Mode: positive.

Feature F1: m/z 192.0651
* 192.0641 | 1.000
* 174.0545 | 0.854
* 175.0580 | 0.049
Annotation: Composition C10H10NO3+; not identified further. It comes off at 4.5 min.
Peak assignments: m/z 174.0545 C10H8NO2+ (loss of H2O); m/z 192.0641 precursor

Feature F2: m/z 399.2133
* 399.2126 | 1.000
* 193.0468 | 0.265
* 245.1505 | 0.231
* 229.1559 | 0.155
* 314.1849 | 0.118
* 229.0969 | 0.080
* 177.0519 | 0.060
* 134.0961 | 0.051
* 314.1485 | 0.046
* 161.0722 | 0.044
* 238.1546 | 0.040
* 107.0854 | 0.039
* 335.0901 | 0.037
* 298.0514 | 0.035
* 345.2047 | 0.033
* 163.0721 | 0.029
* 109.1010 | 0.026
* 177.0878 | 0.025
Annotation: Ion C22H32NaO5+, likely [M+Na]+ of C22H32O5; structure open. It comes off at 4.6 min.
Peak assignments: m/z 107.0854 C8H11+; m/z 109.1010 C8H13+; m/z 163.0721 C8H12NaO2+; m/z 177.0519 C8H10NaO3+; m/z 177.0878 C9H14NaO2+; m/z 193.0468 C8H10NaO4+; m/z 229.1559 C14H22NaO+; m/z 245.1505 C14H22NaO2+; m/z 314.1485 C17H23NaO4+•; m/z 314.1849 C18H27NaO3+•; m/z 345.2047 C21H29O4+ (loss of CH3NaO); m/z 399.2126 precursor

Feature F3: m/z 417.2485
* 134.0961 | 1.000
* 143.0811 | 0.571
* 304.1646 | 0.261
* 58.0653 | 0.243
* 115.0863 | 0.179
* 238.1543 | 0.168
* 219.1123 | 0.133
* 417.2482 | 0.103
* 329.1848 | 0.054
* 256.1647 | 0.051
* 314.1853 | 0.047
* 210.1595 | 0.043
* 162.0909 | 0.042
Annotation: Ion C22H33N4O4+, likely [M+H]+ of C22H32N4O4; structure open. It comes off at 4.6 min.
Peak assignments: m/z 58.0653 C3H8N+; m/z 115.0863 C5H11N2O+; m/z 134.0961 C9H12N+; m/z 143.0811 C6H11N2O2+; m/z 162.0909 C10H12NO+; m/z 210.1595 C11H20N3O+; m/z 219.1123 C12H15N2O2+; m/z 238.1543 C12H20N3O2+; m/z 256.1647 C12H22N3O3+; m/z 304.1646 C16H22N3O3+; m/z 314.1853 C18H24N3O2+; m/z 329.1848 C19H25N2O3+ (loss of C3H8N2O); m/z 417.2482 precursor
Chance of each structure for C22H32N4O4 [M+H]+: 14% CC(C)CC1N=C(O)C(C)N(C)C(=O)CN=C(O)C(Cc2ccccc2)N(C)C1=O; 3% CC(C)CC1NC(=O)C(Cc2ccccc2)N(C)C(=O)CNC(=O)C(C)N(C)C1=O (in silico); 83% other

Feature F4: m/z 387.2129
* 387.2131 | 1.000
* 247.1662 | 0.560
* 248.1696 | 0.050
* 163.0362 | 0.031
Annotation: Ion C21H32NaO5+, likely [M+Na]+ of C21H32O5; structure open. It comes off at 4.7 min.
Peak assignments: m/z 163.0362 C7H8NaO3+; m/z 247.1662 C14H24NaO2+; m/z 387.2131 precursor
Chance of each structure for C21H32O5 [M+Na]+: 21% Talarolutin B, CC1CC(=O)C2=C(O1)OC1(C)CCC3C(C)(C)C(O)CC(O)C3(C)C1C2; 11% Tricycloalternarene 6a, CC(CCC(O)C(C)(C)O)C1=CCC2(C)OC3=C(CC12)C(=O)CCC3O; 11% Tricycloalternarene E, CC(CO)CCCC(C)C1=CCC2(C)OC3=C(CC12O)C(=O)C(O)CC3; 8% Tricycloalternarene 6b, CC(CCC(O)C(C)(C)O)C1=CCC2(C)OC3=C(CC12)C(=O)C(O)CC3; 49% other

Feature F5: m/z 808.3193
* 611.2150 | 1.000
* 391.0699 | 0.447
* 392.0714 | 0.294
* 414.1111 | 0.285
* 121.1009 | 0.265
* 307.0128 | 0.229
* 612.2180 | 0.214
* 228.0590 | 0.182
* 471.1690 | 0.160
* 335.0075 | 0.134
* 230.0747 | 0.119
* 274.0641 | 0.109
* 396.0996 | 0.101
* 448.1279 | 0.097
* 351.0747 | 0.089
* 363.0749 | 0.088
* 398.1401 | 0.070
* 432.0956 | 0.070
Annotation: No confident match or formula. It comes off at 4.7 min.

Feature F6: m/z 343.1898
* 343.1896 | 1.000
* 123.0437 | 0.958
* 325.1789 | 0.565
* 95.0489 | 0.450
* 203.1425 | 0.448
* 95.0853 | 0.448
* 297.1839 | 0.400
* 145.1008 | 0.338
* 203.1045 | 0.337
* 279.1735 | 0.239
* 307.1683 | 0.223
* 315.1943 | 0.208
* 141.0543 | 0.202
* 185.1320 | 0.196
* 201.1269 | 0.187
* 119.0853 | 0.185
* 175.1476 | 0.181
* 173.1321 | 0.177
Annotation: Composition C21H27O4+; not identified further. Likely class: Prenol lipids. It comes off at 4.7 min.
Peak assignments: m/z 95.0489 C6H7O+; m/z 95.0853 C7H11+; m/z 119.0853 C9H11+; m/z 123.0437 C7H7O2+; m/z 141.0543 C7H9O3+; m/z 145.1008 C11H13+; m/z 173.1321 C13H17+; m/z 175.1476 C13H19+; m/z 185.1320 C14H17+; m/z 201.1269 C14H17O+; m/z 203.1425 C14H19O+; m/z 279.1735 C20H23O+ (loss of CH2O2 + H2O); m/z 297.1839 C20H25O2+ (loss of CH2O2); m/z 307.1683 C21H23O2+ (loss of 2 H2O); m/z 315.1943 C20H27O3+ (loss of CO); m/z 325.1789 C21H25O3+ (loss of H2O); m/z 343.1896 precursor

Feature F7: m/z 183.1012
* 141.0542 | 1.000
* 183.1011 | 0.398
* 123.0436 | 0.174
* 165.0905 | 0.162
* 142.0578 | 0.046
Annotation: Ion C10H15O3+, likely [M+H]+ of C10H14O3; structure open. It comes off at 4.7 min.
Peak assignments: m/z 123.0436 C7H7O2+ (loss of C3H8O); m/z 141.0542 C7H9O3+ (loss of C3H6); m/z 165.0905 C10H13O2+ (loss of H2O); m/z 183.1011 precursor
Chance of each structure for C10H14O3 [M+H]+: 6% CC1CCC2=C(CC(O)CC2=O)O1 (in silico); 6% CC1CCC2=C(O1)C(O)CCC2=O (in silico); 3% CC(C)C1CC2=C(OCCO2)C1=O; 3% Phomopone A, CC1CCC2=C(CCC(O)C2=O)O1; 3% CC1CC(O)C2=C(CCCC2=O)O1 (in silico); 79% other

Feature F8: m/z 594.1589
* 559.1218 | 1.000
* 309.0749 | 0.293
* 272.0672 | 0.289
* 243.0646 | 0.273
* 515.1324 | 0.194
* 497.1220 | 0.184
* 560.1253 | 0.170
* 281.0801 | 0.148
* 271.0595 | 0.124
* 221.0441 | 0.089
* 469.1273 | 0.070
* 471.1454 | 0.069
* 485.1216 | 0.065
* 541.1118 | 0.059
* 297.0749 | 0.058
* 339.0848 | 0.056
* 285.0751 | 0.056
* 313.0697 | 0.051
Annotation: Ion C30H28NO12+, likely [M+NH4]+ of C30H24O12; structure open. It comes off at 4.7 min.
Peak assignments: m/z 221.0441 C11H9O5+; m/z 243.0646 C14H11O4+; m/z 271.0595 C15H11O5+; m/z 272.0672 C15H12O5+•; m/z 281.0801 C17H13O4+; m/z 285.0751 C16H13O5+; m/z 297.0749 C17H13O5+; m/z 309.0749 C18H13O5+; m/z 313.0697 C17H13O6+; m/z 339.0848 C19H15O6+; m/z 469.1273 C28H21O7+; m/z 485.1216 C28H21O8+; m/z 497.1220 C29H21O8+ (loss of CH7NO4); m/z 515.1324 C29H23O9+ (loss of CH5NO3); m/z 541.1118 C30H21O10+ (loss of 2 H2O + NH3); m/z 559.1218 C30H23O11+ (loss of H2O + NH3)
Chance of each structure for C30H24O12 [M+NH4]+: 20% COc1cc(O)c2c(c1)C1=C(c3c(O)c(O)cc(C)c3-c3cc(OC)cc(O)c3C(=O)O)C(=O)C(O)=CC1(C)OC2=O; 3% COc1cc(O)c2c(c1)C1=CC(=O)C3(O)Oc4c(O)cc(C)c(-c5cc(OC)cc(O)c5C(=O)O)c4C3C1(C)OC2=O (in silico); 77% other

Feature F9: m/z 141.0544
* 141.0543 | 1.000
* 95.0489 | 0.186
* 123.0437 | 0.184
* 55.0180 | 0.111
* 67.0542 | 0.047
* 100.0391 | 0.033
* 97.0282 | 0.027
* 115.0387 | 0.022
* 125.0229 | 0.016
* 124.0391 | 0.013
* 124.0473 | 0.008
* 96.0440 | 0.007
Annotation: Composition C7H9O3+; not identified further. It comes off at 4.7 min.
Peak assignments: m/z 55.0180 C3H3O+ (loss of C4H6O2); m/z 67.0542 C5H7+ (loss of C2H2O3); m/z 95.0489 C6H7O+ (loss of CH2O2); m/z 97.0282 C5H5O2+ (loss of C2H4O); m/z 115.0387 C5H7O3+ (loss of C2H2); m/z 123.0437 C7H7O2+ (loss of H2O); m/z 125.0229 C6H5O3+ (loss of CH4); m/z 141.0543 precursor

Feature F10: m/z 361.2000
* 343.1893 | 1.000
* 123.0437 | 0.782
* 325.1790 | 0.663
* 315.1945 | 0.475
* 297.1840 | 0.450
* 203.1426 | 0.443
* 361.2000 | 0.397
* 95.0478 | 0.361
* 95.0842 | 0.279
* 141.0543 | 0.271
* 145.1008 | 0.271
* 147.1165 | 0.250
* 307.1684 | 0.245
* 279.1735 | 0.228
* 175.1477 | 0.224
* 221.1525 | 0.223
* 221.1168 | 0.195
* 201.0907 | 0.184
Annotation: Composition C21H29O5+; not identified further. Likely class: Prenol lipids. It comes off at 4.7 min.
Peak assignments: m/z 123.0437 C7H7O2+; m/z 141.0543 C7H9O3+; m/z 145.1008 C11H13+; m/z 147.1165 C11H15+; m/z 175.1477 C13H19+; m/z 201.0907 C13H13O2+; m/z 203.1426 C14H19O+; m/z 221.1168 C13H17O3+; m/z 221.1525 C14H21O2+; m/z 279.1735 C20H23O+ (loss of CH6O4); m/z 297.1840 C20H25O2+ (loss of CH2O2 + H2O); m/z 307.1684 C21H23O2+ (loss of 3 H2O); m/z 315.1945 C20H27O3+ (loss of CH2O2); m/z 325.1790 C21H25O3+ (loss of 2 H2O); m/z 343.1893 C21H27O4+ (loss of H2O); m/z 361.2000 precursor

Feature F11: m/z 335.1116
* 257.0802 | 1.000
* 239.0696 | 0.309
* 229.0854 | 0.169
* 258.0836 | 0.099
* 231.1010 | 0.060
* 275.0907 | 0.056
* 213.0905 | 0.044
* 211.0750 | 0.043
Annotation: Ion C17H19O7+, likely [M+H]+ of C17H18O7; structure open. It comes off at 4.7 min.
Peak assignments: m/z 211.0750 C14H11O2+; m/z 213.0905 C14H13O2+; m/z 229.0854 C14H13O3+; m/z 231.1010 C14H15O3+; m/z 239.0696 C15H11O3+ (loss of C2H8O4); m/z 257.0802 C15H13O4+ (loss of C2H6O3); m/z 275.0907 C15H15O5+ (loss of C2H4O2)

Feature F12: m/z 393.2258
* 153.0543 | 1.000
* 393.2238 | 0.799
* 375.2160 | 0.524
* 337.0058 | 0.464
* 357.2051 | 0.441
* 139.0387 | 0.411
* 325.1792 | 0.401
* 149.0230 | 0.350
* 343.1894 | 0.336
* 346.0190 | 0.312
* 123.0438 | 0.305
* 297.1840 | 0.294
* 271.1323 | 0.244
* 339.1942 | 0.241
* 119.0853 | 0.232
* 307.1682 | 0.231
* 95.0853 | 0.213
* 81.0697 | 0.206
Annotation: Ion C22H33O6+, likely [M+H]+ of C22H32O6; structure open. It comes off at 4.7 min.
Peak assignments: m/z 81.0697 C6H9+; m/z 95.0853 C7H11+; m/z 119.0853 C9H11+; m/z 123.0438 C7H7O2+; m/z 139.0387 C7H7O3+; m/z 149.0230 C8H5O3+; m/z 153.0543 C8H9O3+; m/z 297.1840 C20H25O2+ (loss of C2H8O4); m/z 307.1682 C21H23O2+ (loss of CH10O4); m/z 325.1792 C21H25O3+ (loss of CH8O3); m/z 339.1942 C22H27O3+ (loss of 3 H2O); m/z 343.1894 C21H27O4+ (loss of CH6O2); m/z 357.2051 C22H29O4+ (loss of 2 H2O); m/z 375.2160 C22H31O5+ (loss of H2O); m/z 393.2238 precursor

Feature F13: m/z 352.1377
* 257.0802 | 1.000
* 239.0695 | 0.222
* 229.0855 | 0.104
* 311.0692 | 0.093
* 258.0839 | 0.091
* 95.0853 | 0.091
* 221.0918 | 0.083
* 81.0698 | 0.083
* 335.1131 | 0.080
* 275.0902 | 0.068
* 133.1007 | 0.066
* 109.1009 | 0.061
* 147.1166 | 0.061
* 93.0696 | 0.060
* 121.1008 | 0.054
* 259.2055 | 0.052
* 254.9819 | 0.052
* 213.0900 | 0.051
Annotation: Ion C17H22NO7+, likely [M+NH4]+ of C17H18O7; structure open. It comes off at 4.7 min.
Peak assignments: m/z 81.0698 C6H9+; m/z 93.0696 C7H9+; m/z 95.0853 C7H11+; m/z 109.1009 C8H13+; m/z 121.1008 C9H13+; m/z 133.1007 C10H13+; m/z 147.1166 C11H15+; m/z 213.0900 C14H13O2+; m/z 229.0855 C14H13O3+; m/z 239.0695 C15H11O3+; m/z 257.0802 C15H13O4+ (loss of C2H9NO3); m/z 275.0902 C15H15O5+ (loss of C2H7NO2)

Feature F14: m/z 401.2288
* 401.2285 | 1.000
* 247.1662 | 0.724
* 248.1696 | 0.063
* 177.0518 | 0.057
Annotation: Ion C22H34NaO5+, likely [M+Na]+ of C22H34O5; structure open. Likely class: Prenol lipids. It comes off at 4.8 min.
Peak assignments: m/z 177.0518 C8H10NaO3+; m/z 247.1662 C14H24NaO2+; m/z 401.2285 precursor
Chance of each structure for C22H34O5 [M+Na]+: 9% Tricycloalternarene 7b, COC1CCC2=C(CC3C(C(C)CCC(O)C(C)(C)O)=CCC3(C)O2)C1=O; 7% Tricycloalternarene 7a, COC1CCC(=O)C2=C1OC1(C)CC=C(C(C)CCC(O)C(C)(C)O)C1C2; 84% other

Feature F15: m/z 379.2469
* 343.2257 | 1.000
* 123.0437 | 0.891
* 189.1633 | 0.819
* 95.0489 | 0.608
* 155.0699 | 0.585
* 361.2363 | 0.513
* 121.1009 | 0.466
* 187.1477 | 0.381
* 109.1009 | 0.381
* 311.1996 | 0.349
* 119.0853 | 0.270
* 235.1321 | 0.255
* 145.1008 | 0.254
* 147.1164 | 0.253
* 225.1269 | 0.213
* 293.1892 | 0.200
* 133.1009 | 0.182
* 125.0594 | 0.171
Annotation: Composition C22H35O5+; not identified further. Likely class: Prenol lipids. It comes off at 4.8 min.
Peak assignments: m/z 95.0489 C6H7O+; m/z 109.1009 C8H13+; m/z 119.0853 C9H11+; m/z 121.1009 C9H13+; m/z 123.0437 C7H7O2+; m/z 125.0594 C7H9O2+; m/z 133.1009 C10H13+; m/z 145.1008 C11H13+; m/z 147.1164 C11H15+; m/z 155.0699 C8H11O3+; m/z 187.1477 C14H19+; m/z 189.1633 C14H21+; m/z 235.1321 C14H19O3+; m/z 293.1892 C21H25O+ (loss of CH10O4); m/z 311.1996 C21H27O2+ (loss of CH8O3); m/z 343.2257 C22H31O3+ (loss of 2 H2O); m/z 361.2363 C22H33O4+ (loss of H2O)

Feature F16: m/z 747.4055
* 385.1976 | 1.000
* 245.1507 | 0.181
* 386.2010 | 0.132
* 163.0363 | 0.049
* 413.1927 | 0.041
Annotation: Composition C42H60NaO10+; not identified further. It comes off at 4.8 min.
Peak assignments: m/z 163.0363 C7H8NaO3+; m/z 245.1507 C14H22NaO2+; m/z 385.1976 C21H30NaO5+; m/z 413.1927 C22H30NaO6+

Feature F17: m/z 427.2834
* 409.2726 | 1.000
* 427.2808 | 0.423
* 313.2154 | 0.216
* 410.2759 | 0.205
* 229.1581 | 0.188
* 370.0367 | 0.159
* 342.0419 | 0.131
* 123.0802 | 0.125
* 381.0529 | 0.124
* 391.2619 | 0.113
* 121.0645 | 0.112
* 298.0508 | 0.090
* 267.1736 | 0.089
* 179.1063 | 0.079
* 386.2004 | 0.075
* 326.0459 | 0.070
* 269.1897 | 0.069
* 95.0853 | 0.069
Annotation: Composition C27H39O4+; not identified further. It comes off at 4.8 min.
Peak assignments: m/z 95.0853 C7H11+; m/z 121.0645 C8H9O+; m/z 123.0802 C8H11O+; m/z 179.1063 C11H15O2+; m/z 229.1581 C16H21O+; m/z 267.1736 C19H23O+; m/z 269.1897 C19H25O+; m/z 313.2154 C21H29O2+; m/z 391.2619 C27H35O2+ (loss of 2 H2O); m/z 409.2726 C27H37O3+ (loss of H2O); m/z 427.2808 precursor

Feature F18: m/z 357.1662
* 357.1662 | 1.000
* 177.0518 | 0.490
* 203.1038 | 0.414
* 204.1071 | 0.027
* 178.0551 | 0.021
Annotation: Ion C19H26NaO5+, likely [M+Na]+ of C19H26O5; structure open. It comes off at 4.8 min.
Peak assignments: m/z 177.0518 C8H10NaO3+; m/z 203.1038 C11H16NaO2+; m/z 357.1662 precursor

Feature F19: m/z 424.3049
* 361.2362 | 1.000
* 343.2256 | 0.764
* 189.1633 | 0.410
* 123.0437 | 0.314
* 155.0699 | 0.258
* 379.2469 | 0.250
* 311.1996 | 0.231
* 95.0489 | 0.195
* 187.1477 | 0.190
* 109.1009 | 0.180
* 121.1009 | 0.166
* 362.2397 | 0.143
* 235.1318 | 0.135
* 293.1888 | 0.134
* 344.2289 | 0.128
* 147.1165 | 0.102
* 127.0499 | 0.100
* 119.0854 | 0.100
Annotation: Ion C24H42NO5+, likely [M+NH4]+ of C24H38O5; structure open. Likely class: Prenol lipids. It comes off at 4.8 min.
Peak assignments: m/z 95.0489 C6H7O+; m/z 109.1009 C8H13+; m/z 119.0854 C9H11+; m/z 121.1009 C9H13+; m/z 123.0437 C7H7O2+; m/z 147.1165 C11H15+; m/z 155.0699 C8H11O3+; m/z 187.1477 C14H19+; m/z 189.1633 C14H21+; m/z 235.1318 C14H19O3+; m/z 293.1888 C21H25O+; m/z 311.1996 C21H27O2+; m/z 343.2256 C22H31O3+ (loss of C2H11NO2); m/z 361.2362 C22H33O4+ (loss of C2H9NO); m/z 379.2469 C22H35O5+ (loss of C2H7N)

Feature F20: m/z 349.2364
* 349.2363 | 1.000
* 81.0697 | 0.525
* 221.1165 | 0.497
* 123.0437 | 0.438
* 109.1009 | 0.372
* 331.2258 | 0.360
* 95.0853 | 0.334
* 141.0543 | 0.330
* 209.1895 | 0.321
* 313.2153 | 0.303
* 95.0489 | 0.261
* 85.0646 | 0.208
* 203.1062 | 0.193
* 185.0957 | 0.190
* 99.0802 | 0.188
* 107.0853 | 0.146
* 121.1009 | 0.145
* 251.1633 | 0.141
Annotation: Ion C21H33O4+, likely [M+H]+ of C21H32O4; structure open. Likely class: Prenol lipids. It comes off at 4.8 min.
Peak assignments: m/z 81.0697 C6H9+; m/z 85.0646 C5H9O+; m/z 95.0489 C6H7O+; m/z 95.0853 C7H11+; m/z 99.0802 C6H11O+; m/z 107.0853 C8H11+; m/z 109.1009 C8H13+; m/z 121.1009 C9H13+; m/z 123.0437 C7H7O2+; m/z 141.0543 C7H9O3+; m/z 185.0957 C13H13O+; m/z 203.1062 C13H15O2+; m/z 209.1895 C14H25O+; m/z 221.1165 C13H17O3+; m/z 251.1633 C15H23O3+ (loss of C6H10O); m/z 313.2153 C21H29O2+ (loss of 2 H2O); m/z 331.2258 C21H31O3+ (loss of H2O); m/z 349.2363 precursor

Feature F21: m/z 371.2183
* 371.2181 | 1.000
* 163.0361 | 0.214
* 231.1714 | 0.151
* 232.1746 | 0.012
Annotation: Ion C21H32NaO4+, likely [M+Na]+ of C21H32O4; structure open. It comes off at 4.8 min.
Peak assignments: m/z 163.0361 C7H8NaO3+; m/z 231.1714 C14H24NaO+; m/z 371.2181 precursor
Chance of each structure for C21H32O4 [M+Na]+: 4% ACTG toxin B, CC(C)=CCC=C(C)C1CCC(C)(O)C1CC1=C(O)CCC(O)C1=O; 4% CC(C)=CCCC(C)C1(O)CCC2(C)OC3=C(CC21)C(=O)C(O)CC3; 4% Tricycloalternarene I, CC(C)=CCCC(C)(O)C1CCC2(C)OC3=C(CC12)C(=O)C(O)CC3; 88% other

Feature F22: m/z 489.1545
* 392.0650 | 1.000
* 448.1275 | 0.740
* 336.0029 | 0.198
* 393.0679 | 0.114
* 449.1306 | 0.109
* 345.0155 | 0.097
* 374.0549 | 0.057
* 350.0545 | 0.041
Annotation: Not annotated. It comes off at 4.9 min.

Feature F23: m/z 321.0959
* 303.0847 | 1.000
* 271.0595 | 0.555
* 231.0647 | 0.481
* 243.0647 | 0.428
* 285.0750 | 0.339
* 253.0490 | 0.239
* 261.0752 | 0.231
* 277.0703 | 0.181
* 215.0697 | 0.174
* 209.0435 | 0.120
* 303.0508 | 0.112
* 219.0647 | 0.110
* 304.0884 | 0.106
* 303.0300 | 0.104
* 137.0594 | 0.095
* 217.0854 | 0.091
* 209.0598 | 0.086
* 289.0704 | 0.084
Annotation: Ion C16H17O7+, likely [M+H]+ of C16H16O7; structure open. It comes off at 4.9 min.
Peak assignments: m/z 137.0594 C8H9O2+; m/z 209.0435 C10H9O5+; m/z 209.0598 C14H9O2+; m/z 215.0697 C13H11O3+; m/z 217.0854 C13H13O3+; m/z 219.0647 C12H11O4+; m/z 231.0647 C13H11O4+ (loss of C3H6O3); m/z 243.0647 C14H11O4+ (loss of C2H6O3); m/z 253.0490 C15H9O4+ (loss of CH8O3); m/z 261.0752 C14H13O5+ (loss of C2H4O2); m/z 271.0595 C15H11O5+ (loss of CH6O2); m/z 277.0703 C14H13O6+ (loss of C2H4O); m/z 285.0750 C16H13O5+ (loss of 2 H2O); m/z 289.0704 C15H13O6+ (loss of CH4O); m/z 303.0847 C16H15O6+ (loss of H2O)

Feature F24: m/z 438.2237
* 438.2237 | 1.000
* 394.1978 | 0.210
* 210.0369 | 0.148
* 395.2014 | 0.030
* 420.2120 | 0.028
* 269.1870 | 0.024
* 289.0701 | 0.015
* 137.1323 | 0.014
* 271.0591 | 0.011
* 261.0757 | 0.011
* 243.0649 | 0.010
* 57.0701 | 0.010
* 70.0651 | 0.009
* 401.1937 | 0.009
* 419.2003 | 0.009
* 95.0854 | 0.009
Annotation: Ion C24H33NNaO5+, likely [M+Na]+ of C24H33NO5; structure open. It comes off at 4.9 min.
Peak assignments: m/z 57.0701 C4H9+; m/z 70.0651 C4H8N+; m/z 95.0854 C7H11+; m/z 137.1323 C10H17+; m/z 210.0369 C7H9NNaO5+; m/z 243.0649 C14H11O4+; m/z 261.0757 C14H13O5+; m/z 269.1870 C17H26NaO+; m/z 271.0591 C15H11O5+; m/z 394.1978 C22H29NNaO4+ (loss of C2H4O); m/z 438.2237 precursor

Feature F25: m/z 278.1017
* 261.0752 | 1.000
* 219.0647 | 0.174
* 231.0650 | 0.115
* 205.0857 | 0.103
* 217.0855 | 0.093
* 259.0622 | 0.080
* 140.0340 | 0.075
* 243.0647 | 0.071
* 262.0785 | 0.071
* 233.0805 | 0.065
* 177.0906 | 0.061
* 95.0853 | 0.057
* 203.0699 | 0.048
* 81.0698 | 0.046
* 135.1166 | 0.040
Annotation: Ion C14H16NO5+, likely [M+NH4]+ of C14H12O5; structure open. It comes off at 4.9 min.
Peak assignments: m/z 81.0698 C6H9+; m/z 95.0853 C7H11+; m/z 177.0906 C11H13O2+; m/z 203.0699 C12H11O3+ (loss of C2H5NO2); m/z 205.0857 C12H13O3+ (loss of C2H3NO2); m/z 217.0855 C13H13O3+ (loss of CH3NO2); m/z 219.0647 C12H11O4+ (loss of C2H5NO); m/z 231.0650 C13H11O4+ (loss of CH5NO); m/z 233.0805 C13H13O4+ (loss of CH3NO); m/z 243.0647 C14H11O4+ (loss of H2O + NH3); m/z 261.0752 C14H13O5+ (loss of NH3)

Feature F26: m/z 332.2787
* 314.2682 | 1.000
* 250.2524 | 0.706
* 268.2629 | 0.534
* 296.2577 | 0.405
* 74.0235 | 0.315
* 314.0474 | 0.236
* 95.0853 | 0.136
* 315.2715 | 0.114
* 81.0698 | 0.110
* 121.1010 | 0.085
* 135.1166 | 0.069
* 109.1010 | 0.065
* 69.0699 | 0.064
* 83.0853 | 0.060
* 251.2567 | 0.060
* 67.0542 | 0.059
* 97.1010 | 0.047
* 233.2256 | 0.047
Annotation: Ion C18H38NO4+, likely [M+H]+ of C18H37NO4; structure open. It comes off at 4.9 min.
Peak assignments: m/z 67.0542 C5H7+; m/z 69.0699 C5H9+; m/z 74.0235 C2H4NO2+; m/z 81.0698 C6H9+; m/z 83.0853 C6H11+; m/z 95.0853 C7H11+; m/z 97.1010 C7H13+; m/z 109.1010 C8H13+; m/z 121.1010 C9H13+; m/z 135.1166 C10H15+; m/z 233.2256 C17H29+ (loss of CH9NO4); m/z 250.2524 C17H32N+ (loss of CH6O4); m/z 268.2629 C17H34NO+ (loss of CH2O2 + H2O); m/z 296.2577 C18H34NO2+ (loss of 2 H2O); m/z 314.2682 C18H36NO3+ (loss of H2O)
Chance of each structure for C18H37NO4 [M+H]+: 10% Simplifungin, CCCCCCC(O)CCCCCCCCC(O)C(N)C(=O)O; 3% CCCCCCCCCCCCCC(O)CC(O)C(N)C(=O)O (in silico); 87% other

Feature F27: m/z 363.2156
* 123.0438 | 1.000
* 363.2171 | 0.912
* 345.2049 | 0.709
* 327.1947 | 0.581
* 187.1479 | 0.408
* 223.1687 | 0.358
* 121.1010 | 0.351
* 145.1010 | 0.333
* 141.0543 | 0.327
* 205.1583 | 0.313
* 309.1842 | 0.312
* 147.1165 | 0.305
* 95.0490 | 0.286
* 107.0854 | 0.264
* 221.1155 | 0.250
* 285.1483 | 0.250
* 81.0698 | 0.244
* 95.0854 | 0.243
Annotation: Composition C21H31O5+; not identified further. It comes off at 4.9 min.
Peak assignments: m/z 81.0698 C6H9+; m/z 95.0490 C6H7O+; m/z 95.0854 C7H11+; m/z 107.0854 C8H11+; m/z 121.1010 C9H13+; m/z 123.0438 C7H7O2+; m/z 141.0543 C7H9O3+; m/z 145.1010 C11H13+; m/z 147.1165 C11H15+; m/z 187.1479 C14H19+; m/z 205.1583 C14H21O+; m/z 223.1687 C14H23O2+; m/z 285.1483 C18H21O3+ (loss of C3H10O2); m/z 309.1842 C21H25O2+ (loss of 3 H2O); m/z 327.1947 C21H27O3+ (loss of 2 H2O); m/z 345.2049 C21H29O4+ (loss of H2O); m/z 363.2171 precursor

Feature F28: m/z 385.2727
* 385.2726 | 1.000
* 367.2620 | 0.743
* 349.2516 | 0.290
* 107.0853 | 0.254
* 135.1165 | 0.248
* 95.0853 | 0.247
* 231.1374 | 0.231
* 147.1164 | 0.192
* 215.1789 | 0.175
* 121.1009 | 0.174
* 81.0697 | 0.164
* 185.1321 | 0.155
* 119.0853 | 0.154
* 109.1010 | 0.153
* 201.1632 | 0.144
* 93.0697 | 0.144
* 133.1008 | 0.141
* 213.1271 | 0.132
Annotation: Composition C25H37O3+; not identified further. It comes off at 4.9 min.
Peak assignments: m/z 81.0697 C6H9+; m/z 93.0697 C7H9+; m/z 95.0853 C7H11+; m/z 107.0853 C8H11+; m/z 109.1010 C8H13+; m/z 119.0853 C9H11+; m/z 121.1009 C9H13+; m/z 133.1008 C10H13+; m/z 135.1165 C10H15+; m/z 147.1164 C11H15+; m/z 185.1321 C14H17+; m/z 201.1632 C15H21+; m/z 213.1271 C15H17O+; m/z 215.1789 C16H23+; m/z 231.1374 C15H19O2+; m/z 349.2516 C25H33O+ (loss of 2 H2O); m/z 367.2620 C25H35O2+ (loss of H2O); m/z 385.2726 precursor

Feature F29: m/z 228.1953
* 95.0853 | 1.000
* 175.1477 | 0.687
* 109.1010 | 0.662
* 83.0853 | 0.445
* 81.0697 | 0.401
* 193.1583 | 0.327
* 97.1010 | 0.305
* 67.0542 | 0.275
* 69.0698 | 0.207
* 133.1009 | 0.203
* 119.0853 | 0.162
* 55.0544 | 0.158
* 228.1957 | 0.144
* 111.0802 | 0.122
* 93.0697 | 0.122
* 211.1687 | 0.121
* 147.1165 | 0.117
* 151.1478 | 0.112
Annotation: Composition C13H26NO2+; not identified further. It comes off at 4.9 min.
Peak assignments: m/z 55.0544 C4H7+; m/z 67.0542 C5H7+; m/z 69.0698 C5H9+; m/z 81.0697 C6H9+; m/z 83.0853 C6H11+; m/z 93.0697 C7H9+; m/z 95.0853 C7H11+; m/z 97.1010 C7H13+; m/z 109.1010 C8H13+; m/z 111.0802 C7H11O+; m/z 119.0853 C9H11+; m/z 133.1009 C10H13+ (loss of C3H13NO2); m/z 147.1165 C11H15+ (loss of C2H11NO2); m/z 151.1478 C11H19+ (loss of C2H7NO2); m/z 175.1477 C13H19+ (loss of 2 H2O + NH3); m/z 193.1583 C13H21O+ (loss of H2O + NH3); m/z 211.1687 C13H23O2+ (loss of NH3); m/z 228.1957 precursor

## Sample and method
Species: Alternaria
Instrument: Q Exactive
Time: 3 weeks
Extract: ethyl acetate
Material: fungal culture extract
Method: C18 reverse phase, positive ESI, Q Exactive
Project: Chemical and Genetic Fungal Diversity
